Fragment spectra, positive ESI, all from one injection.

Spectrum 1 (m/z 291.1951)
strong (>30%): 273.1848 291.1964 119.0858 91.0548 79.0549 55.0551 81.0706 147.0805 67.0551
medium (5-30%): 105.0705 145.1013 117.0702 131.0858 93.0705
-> Main product ions: 273.1848 C18H25O2+, 119.0858 C9H11+. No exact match. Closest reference: FA 18:4;O ([M+H]+ 293.2111), shifted by -2.0157 (-H2). Ion C18H27O3+, neutral C18H26O3. Suggests two fewer hydrogens (one more ring or double bond). Treat the relationship as a lead only. Energy setting: 27.5.

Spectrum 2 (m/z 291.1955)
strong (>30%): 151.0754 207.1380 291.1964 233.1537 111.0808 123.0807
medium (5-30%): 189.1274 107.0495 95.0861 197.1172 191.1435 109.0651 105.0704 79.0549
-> Main product ions: 233.1537 C15H21O2+, 207.1380 C13H19O2+, 151.0754 C9H11O2+, 111.0808 C7H11O+. The ion is C18H27O3+. Energy setting: 27.5.

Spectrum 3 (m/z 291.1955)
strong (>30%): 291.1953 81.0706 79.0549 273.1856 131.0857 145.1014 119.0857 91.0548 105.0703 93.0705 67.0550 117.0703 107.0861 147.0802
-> Assigned ions: 273.1856 C18H25O2+, 145.1014 C11H13+, 131.0857 C10H11+, 119.0857 C9H11+, 81.0706 C6H9+, 79.0549 C6H7+. The ion is C18H27O3+. Energy setting: 27.5.

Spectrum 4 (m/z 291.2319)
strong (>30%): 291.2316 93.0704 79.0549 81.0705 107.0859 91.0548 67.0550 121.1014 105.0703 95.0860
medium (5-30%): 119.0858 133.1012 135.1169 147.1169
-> Fragment formulas: 107.0859 C8H11+, 93.0704 C7H9+, 91.0548 C7H7+, 81.0705 C6H9+, 79.0549 C6H7+, 67.0550 C5H7+. The ion is C19H31O2+. Energy setting: 27.5.

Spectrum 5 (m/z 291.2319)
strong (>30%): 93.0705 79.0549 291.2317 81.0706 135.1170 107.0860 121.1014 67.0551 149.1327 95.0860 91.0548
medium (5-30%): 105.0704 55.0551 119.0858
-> The ion is C19H31O2+. Energy setting: 27.5.

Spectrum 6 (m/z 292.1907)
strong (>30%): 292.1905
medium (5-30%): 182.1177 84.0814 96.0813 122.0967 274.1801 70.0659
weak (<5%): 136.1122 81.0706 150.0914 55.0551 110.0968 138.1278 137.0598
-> Fragment formulas: 182.1177 C10H16NO2+, 122.0967 C8H12N+, 96.0813 C6H10N+, 84.0814 C5H10N+. C17H26NO3+; most likely C17H25NO3 as [M+H]+. No structure assigned. Energy setting: 27.5.
Structure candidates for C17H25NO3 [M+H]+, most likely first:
  CC1=CC(C2OC3CCCN4CCCC4C3C2C)OC1=O, p=12%
  other, p=88%

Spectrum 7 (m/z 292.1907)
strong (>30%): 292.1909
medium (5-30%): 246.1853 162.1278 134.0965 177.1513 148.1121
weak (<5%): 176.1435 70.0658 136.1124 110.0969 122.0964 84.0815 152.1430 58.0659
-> The ion is C17H26NO3+. Energy setting: 27.5.
Structure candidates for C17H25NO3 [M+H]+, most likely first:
  CC1=CC(C2OC3CCCN4CCCC4C3C2C)OC1=O, p=40%
  CCC1C2C(CCCN3CCCC23)OC12C=C(C)C(=O)O2 (in silico), p=7%
  Sessilifoliamide C, CCC(C1C=C(C)C(=O)O1)C1CCCCN2C(=O)CCC12, p=4%
  other, p=49%

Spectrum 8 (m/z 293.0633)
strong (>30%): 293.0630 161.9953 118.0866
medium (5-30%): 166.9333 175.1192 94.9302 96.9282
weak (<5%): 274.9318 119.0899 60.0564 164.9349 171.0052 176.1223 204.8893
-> No annotation. Energy setting: 27.5.

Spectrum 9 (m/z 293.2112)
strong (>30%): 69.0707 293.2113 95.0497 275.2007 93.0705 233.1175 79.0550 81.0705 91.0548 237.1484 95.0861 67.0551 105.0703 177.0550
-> Peaks explained: 275.2007 C18H27O2+, 95.0497 C6H7O+, 69.0707 C5H9+. The ion is C18H29O3+. Energy setting: 27.5.

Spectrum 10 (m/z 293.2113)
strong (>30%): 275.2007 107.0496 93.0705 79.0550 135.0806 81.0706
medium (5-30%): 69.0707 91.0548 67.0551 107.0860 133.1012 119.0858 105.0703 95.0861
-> Assigned ions: 275.2007 C18H27O2+, 107.0496 C7H7O+, 93.0705 C7H9+. The ion is C18H29O3+. Likely class: Fatty Acyls. Energy setting: 27.5.

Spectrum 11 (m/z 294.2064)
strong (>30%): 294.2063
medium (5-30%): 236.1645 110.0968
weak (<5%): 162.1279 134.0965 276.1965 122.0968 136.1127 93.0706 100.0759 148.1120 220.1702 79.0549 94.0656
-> Fragments: 236.1645 C14H22NO2+, 162.1279 C11H16N+, 134.0965 C9H12N+, 110.0968 C7H12N+. The ion is C17H28NO3+. Energy setting: 27.5.

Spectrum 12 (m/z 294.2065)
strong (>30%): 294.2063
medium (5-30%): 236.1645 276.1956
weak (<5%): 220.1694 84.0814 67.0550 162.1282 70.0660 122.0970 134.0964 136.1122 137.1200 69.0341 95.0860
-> Fragments: 276.1956 C17H26NO2+, 236.1645 C14H22NO2+. The ion is C17H28NO3+. Energy setting: 27.5.

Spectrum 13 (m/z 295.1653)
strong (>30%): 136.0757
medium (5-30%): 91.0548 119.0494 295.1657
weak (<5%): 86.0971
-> Main product ions: 136.0757 C8H10NO+, 119.0494 C8H7O+, 91.0548 C7H7+, 86.0971 C5H12N+. H-Tyr-Leu-OH, CC(C)CC(NC(=O)C(N)Cc1ccc(O)cc1)C(=O)O or a close isomer (C15H22N2O4, [M+H]+). Energy setting: 27.5.
Structure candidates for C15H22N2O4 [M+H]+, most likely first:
  H-Tyr-Leu-OH, CC(C)CC(NC(=O)C(N)Cc1ccc(O)cc1)C(=O)O, p=41%
  H-Tyr-Ile-OH, CCC(C)C(NC(=O)C(N)Cc1ccc(O)cc1)C(=O)O, p=9%
  other, p=50%

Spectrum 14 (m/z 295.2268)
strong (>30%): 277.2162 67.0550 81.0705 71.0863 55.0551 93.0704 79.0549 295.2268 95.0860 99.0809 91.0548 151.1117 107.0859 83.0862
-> Fragments: 277.2162 C18H29O2+, 81.0705 C6H9+, 67.0550 C5H7+. The ion is C18H31O3+. Energy setting: 27.5.

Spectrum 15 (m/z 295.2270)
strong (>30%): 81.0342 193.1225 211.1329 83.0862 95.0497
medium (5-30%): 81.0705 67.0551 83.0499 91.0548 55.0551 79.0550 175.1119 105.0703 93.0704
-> Main product ions: 211.1329 C12H19O3+, 193.1225 C12H17O2+, 83.0862 C6H11+, 81.0342 C5H5O+. C18H31O3+; most likely C18H30O3 as [M+H]+. No structure assigned. Energy setting: 27.5.
Structure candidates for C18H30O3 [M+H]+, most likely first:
  CCCCCCOC(=O)CCCCCCCc1ccco1 (in silico), p=13%
  8-(5-hexylfuran-2-yl)octanoic acid, CCCCCCc1ccc(CCCCCCCC(=O)O)o1, p=11%
  hexyl 2-(3-oxo-2-pent-2-enylcyclopentyl)acetate, CCC=CCC1C(=O)CCC1CC(=O)OCCCCCC, p=6%
  8-(3-hexylfuran-2-yl)octanoic acid, CCCCCCc1ccoc1CCCCCCCC(=O)O, p=6%
  other, p=64%

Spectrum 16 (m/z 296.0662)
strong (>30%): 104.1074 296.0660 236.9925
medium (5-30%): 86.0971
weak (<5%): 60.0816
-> Main product ions: 236.9925 C5H11KO6P+, 104.1074 C5H14NO+, 86.0971 C5H12N+, 60.0816 C3H10N+. [M+K]+ of C8H20NO6P: Glycero-3-phosphocholine, C[N+](C)(C)CCOP(=O)([O-])OCC(O)CO. Energy setting: 27.5.
Structure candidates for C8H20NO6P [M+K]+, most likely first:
  Glycero-3-phosphocholine, C[N+](C)(C)CCOP(=O)([O-])OCC(O)CO, p=95%
  other, p=5%

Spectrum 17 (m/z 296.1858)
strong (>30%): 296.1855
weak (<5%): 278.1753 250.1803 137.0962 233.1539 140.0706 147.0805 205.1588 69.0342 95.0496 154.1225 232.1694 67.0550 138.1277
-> Fragments: 278.1753 C16H24NO3+, 250.1803 C15H24NO2+, 233.1539 C15H21O2+, 137.0962 C9H13O+. The ion is C16H26NO4+. Energy setting: 27.5.

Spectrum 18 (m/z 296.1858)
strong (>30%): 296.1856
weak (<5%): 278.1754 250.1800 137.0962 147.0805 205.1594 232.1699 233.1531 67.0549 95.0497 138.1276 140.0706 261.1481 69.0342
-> The ion is C16H26NO4+. Energy setting: 27.5.

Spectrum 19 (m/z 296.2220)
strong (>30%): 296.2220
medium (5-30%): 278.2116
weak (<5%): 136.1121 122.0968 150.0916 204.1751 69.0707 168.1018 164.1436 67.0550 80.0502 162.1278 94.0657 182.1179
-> Fragments: 278.2116 C17H28NO2+, 136.1121 C9H14N+, 122.0968 C8H12N+. C17H30NO3+; most likely C17H29NO3 as [M+H]+. No structure assigned. Energy setting: 27.5.

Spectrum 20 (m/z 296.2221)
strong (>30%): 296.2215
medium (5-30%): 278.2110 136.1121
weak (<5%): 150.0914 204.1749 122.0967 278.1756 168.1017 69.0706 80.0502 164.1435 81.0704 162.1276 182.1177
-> Peaks explained: 278.2110 C17H28NO2+, 150.0914 C9H12NO+, 136.1121 C9H14N+. C17H30NO3+; most likely C17H29NO3 as [M+H]+. No structure assigned. Energy setting: 27.5.

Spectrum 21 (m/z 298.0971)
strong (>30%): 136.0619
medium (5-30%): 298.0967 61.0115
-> Characteristic ions: 136.0619 protonated adenine. Level 2: 5'-methylthioadenosine | C11H15N5O3S | [M+H]+ | S(C)CC1OC(n2cnc3c(N)ncnc32)C(O)C1O. Energy setting: 27.5.

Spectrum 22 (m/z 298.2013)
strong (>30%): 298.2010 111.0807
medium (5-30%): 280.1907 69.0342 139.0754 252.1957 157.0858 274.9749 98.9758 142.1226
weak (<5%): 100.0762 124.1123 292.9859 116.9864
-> Main product ions: 280.1907 C16H26NO3+, 252.1957 C15H26NO2+, 157.0858 C8H13O3+, 139.0754 C8H11O2+, 111.0807 C7H11O+, 69.0342 C4H5O+. The ion is C16H28NO4+. Energy setting: 27.5.

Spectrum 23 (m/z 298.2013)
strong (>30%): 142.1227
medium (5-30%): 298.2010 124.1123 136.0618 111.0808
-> Main product ions: 142.1227 C8H16NO+, 124.1123 C8H14N+, 111.0808 C7H11O+. The ion is C16H28NO4+. Energy setting: 27.5.

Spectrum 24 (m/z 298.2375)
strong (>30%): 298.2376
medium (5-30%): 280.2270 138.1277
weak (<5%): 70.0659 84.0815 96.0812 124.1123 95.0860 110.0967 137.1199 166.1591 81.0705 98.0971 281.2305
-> Peaks explained: 280.2270 C17H30NO2+, 138.1277 C9H16N+. C17H32NO3+; most likely C17H31NO3 as [M+H]+. No structure assigned. Energy setting: 27.5.

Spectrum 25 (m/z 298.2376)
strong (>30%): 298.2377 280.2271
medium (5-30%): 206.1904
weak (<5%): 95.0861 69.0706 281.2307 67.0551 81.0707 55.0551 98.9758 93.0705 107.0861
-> Peaks explained: 280.2271 C17H30NO2+, 206.1904 C14H24N+, 95.0861 C7H11+, 81.0707 C6H9+, 69.0706 C5H9+, 67.0551 C5H7+. C17H32NO3+; most likely C17H31NO3 as [M+H]+. No structure assigned. Energy setting: 27.5.

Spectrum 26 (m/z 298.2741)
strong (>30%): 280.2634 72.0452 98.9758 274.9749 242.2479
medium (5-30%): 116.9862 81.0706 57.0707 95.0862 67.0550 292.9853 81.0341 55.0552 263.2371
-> Fragments: 280.2634 C18H34NO+, 72.0452 C3H6NO+. The ion is C18H36NO2+. Energy setting: 27.5.

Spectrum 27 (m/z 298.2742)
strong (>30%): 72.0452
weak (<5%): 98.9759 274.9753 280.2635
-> The ion is C18H36NO2+. Energy setting: 27.5.

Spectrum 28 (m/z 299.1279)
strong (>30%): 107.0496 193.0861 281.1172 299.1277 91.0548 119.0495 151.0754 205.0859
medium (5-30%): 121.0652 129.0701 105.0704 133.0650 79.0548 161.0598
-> Main product ions: 281.1172 C18H17O3+, 193.0861 C11H13O3+, 107.0496 C7H7O+. C18H19O4+; most likely C18H18O4 as [M+H]+. No structure assigned. Energy setting: 27.5.

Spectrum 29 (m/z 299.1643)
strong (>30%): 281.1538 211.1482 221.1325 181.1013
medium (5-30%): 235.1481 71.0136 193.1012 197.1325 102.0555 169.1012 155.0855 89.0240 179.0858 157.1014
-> Main product ions: 281.1538 C19H21O2+, 221.1325 C17H17+, 211.1482 C16H19+, 181.1013 C14H13+. The ion is C19H23O3+. Energy setting: 27.5.

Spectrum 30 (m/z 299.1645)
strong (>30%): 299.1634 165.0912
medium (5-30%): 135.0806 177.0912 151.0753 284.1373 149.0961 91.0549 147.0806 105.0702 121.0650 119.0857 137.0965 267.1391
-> Assigned ions: 165.0912 C10H13O2+, 135.0806 C9H11O+. The ion is C19H23O3+. Energy setting: 27.5.

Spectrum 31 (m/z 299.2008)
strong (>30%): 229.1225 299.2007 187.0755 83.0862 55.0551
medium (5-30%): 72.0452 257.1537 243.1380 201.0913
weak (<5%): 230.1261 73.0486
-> Peaks explained: 257.1537 C17H21O2+, 243.1380 C16H19O2+, 229.1225 C15H17O2+, 187.0755 C12H11O2+, 83.0862 C6H11+, 55.0551 C4H7+. The ion is C20H27O2+. Energy setting: 27.5.
Structure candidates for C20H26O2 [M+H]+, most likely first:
  CC(C)=CCCc1c(C)ccc2cc(C(C)C)c(O)c(O)c12, p=21%
  Cc1ccc2cc(C(C)C)c(O)c3c2c1CCCC(C)(C)O3, p=18%
  Cc1c2c(cc3cc(C(C)C)c(O)c(O)c13)C(C)(C)CCC2, p=7%
  CC(C)c1cc2c(c3c1OCO3)C1(C)CCCC(C)(C)C1=C2, p=5%
  CC(C)c1c(O)ccc2c1C(=O)C=C1C(C)(C)CCCC12C, p=4%
  other, p=45%

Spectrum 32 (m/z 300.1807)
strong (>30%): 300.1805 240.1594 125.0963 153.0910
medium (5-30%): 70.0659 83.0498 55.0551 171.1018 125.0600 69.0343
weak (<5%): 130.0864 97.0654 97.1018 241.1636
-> Assigned ions: 240.1594 C13H22NO3+, 125.0963 C8H13O+. The ion is C15H26NO5+. Energy setting: 27.5.

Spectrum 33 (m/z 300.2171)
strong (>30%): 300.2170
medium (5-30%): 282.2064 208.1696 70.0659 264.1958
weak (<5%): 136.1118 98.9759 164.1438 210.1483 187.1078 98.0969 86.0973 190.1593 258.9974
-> Peaks explained: 282.2064 C16H28NO3+, 264.1958 C16H26NO2+, 208.1696 C13H22NO+, 164.1438 C11H18N+, 136.1118 C9H14N+, 70.0659 C4H8N+. C16H30NO4+; most likely C16H29NO4 as [M+H]+. No structure assigned. Energy setting: 27.5.

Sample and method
Organism listed for the study: Stemona japonica
Acquired on: Q Exactive
Title: Reference metabolome of Stemona japonica, several tissues, redundant spectra removed
